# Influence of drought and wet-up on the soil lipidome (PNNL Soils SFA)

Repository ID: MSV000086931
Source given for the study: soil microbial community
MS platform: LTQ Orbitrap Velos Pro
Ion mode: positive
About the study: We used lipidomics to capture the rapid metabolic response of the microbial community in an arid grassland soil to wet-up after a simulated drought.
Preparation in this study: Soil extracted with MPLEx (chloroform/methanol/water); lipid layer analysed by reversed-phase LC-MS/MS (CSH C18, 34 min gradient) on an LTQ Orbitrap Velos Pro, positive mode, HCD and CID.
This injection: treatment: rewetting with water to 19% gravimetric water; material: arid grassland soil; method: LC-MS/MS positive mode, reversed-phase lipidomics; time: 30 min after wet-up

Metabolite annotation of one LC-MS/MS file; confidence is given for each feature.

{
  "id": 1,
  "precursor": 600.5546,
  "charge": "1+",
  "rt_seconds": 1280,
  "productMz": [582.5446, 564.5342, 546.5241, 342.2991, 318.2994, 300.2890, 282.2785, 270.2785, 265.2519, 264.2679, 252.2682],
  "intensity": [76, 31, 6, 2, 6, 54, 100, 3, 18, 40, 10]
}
C36H74NO5+; most likely C36H73NO5 as [M+H]+. No structure assigned. (p = 0.99).
Annotated peaks: 252.2682 C17H34N+; 264.2679 C18H34N+; 265.2519 C18H33O+; 282.2785 C18H36NO+; 300.2890 C18H38NO2+; 318.2994 C18H40NO3+; 546.5241 C36H68NO2+ (loss of 3 H2O); 564.5342 C36H70NO3+ (loss of 2 H2O); 582.5446 C36H72NO4+ (loss of H2O)

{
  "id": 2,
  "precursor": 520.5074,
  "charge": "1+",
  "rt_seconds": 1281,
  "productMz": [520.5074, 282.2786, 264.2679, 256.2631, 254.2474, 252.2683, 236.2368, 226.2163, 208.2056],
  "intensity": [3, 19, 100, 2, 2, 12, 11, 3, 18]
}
ceramide; Cer 18:1;O2/16:0; C34H67NO3; [M+H-H2O]+.
Annotated peaks: 208.2056 C14H26N+; 236.2368 C16H30N+; 252.2683 C17H34N+; 264.2679 C18H34N+; 282.2786 C18H36NO+; 520.5074 precursor

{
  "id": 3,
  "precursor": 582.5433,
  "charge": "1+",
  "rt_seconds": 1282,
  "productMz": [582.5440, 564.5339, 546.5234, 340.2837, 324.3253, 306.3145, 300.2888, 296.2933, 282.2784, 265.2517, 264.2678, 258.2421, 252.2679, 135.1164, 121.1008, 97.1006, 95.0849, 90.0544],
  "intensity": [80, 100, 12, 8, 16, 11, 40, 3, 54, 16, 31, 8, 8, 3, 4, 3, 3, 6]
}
Composition C36H72NO4+; not identified further. Class: Sphingolipids. (p = 1.00) Co-elutes with 1, which gives this ion as a fragment: possibly formed in the source.
Annotated peaks: 90.0544 C3H8NO2+; 252.2679 C17H34N+; 258.2421 C15H32NO2+; 264.2678 C18H34N+; 265.2517 C18H33O+; 282.2784 C18H36NO+; 300.2888 C18H38NO2+; 306.3145 C21H40N+; 324.3253 C21H42NO+; 340.2837 C20H38NO3+; 546.5234 C36H68NO2+ (loss of 2 H2O); 564.5339 C36H70NO3+ (loss of H2O); 582.5440 precursor

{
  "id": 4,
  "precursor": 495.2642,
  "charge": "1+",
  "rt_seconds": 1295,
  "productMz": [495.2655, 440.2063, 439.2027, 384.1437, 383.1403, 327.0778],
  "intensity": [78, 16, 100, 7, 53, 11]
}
Composition C30H40O4P+; not identified further. Class: Organic phosphoric acids and derivatives. (p = 1.00).
Annotated peaks: 327.0778 C18H16O4P+; 383.1403 C22H24O4P+; 439.2027 C26H32O4P+ (loss of C4H8); 495.2655 precursor

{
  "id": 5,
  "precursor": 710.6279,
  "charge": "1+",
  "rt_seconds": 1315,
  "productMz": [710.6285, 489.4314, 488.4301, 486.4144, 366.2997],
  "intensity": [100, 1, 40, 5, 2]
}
Formula only (level 4): ion C43H84NO6+; adduct uncertain.
Annotated peaks: 366.2997 C22H40NO3+; 486.4144 C28H56NO5+; 488.4301 C28H58NO5+; 710.6285 precursor

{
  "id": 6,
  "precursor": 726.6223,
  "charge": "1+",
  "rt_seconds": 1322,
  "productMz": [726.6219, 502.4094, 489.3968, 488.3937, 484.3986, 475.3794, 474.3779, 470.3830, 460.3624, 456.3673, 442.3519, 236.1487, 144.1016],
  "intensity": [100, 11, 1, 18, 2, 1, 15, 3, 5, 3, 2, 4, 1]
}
[M+H]+ of DGTS 33:0, C43H83NO7 (rule-based lipid annotation). Only the total of carbons and double bonds is known.
Annotated peaks: 144.1016 C7H14NO2+; 236.1487 C10H22NO5+; 442.3519 C25H48NO5+; 456.3673 C26H50NO5+; 460.3624 C25H50NO6+; 470.3830 C27H52NO5+; 474.3779 C26H52NO6+; 484.3986 C28H54NO5+; 488.3937 C27H54NO6+; 502.4094 C28H56NO6+; 726.6219 precursor

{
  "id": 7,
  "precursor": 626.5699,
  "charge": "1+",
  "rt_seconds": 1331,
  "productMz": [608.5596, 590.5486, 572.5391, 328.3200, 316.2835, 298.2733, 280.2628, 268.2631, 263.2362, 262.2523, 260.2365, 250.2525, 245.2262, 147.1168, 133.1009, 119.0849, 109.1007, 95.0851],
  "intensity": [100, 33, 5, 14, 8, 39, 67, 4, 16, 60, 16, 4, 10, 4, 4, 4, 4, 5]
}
C38H76NO5+; most likely C38H75NO5 as [M+H]+. No structure assigned. Class: Sphingolipids. (p = 0.99).
Annotated peaks: 95.0851 C7H11+; 245.2262 C18H29+; 260.2365 C18H30N+; 262.2523 C18H32N+; 263.2362 C18H31O+; 280.2628 C18H34NO+; 298.2733 C18H36NO2+; 316.2835 C18H38NO3+; 328.3200 C20H42NO2+; 572.5391 C38H70NO2+ (loss of 3 H2O); 590.5486 C38H72NO3+ (loss of 2 H2O); 608.5596 C38H74NO4+ (loss of H2O)

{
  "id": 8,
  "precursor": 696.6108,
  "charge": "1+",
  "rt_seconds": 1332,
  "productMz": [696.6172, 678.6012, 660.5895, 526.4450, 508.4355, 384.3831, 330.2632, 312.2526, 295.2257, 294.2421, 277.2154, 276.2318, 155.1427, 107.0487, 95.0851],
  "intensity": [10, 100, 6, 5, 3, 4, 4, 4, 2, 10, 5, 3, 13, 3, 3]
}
C42H82NO6+; most likely C42H81NO6 as [M+H]+. No structure assigned. (p = 0.93).
Annotated peaks: 155.1427 C10H19O+; 277.2154 C18H29O2+; 294.2421 C18H32NO2+; 312.2526 C18H34NO3+; 330.2632 C18H36NO4+; 526.4450 C31H60NO5+; 660.5895 C42H78NO4+ (loss of 2 H2O); 678.6012 C42H80NO5+ (loss of H2O); 696.6172 precursor
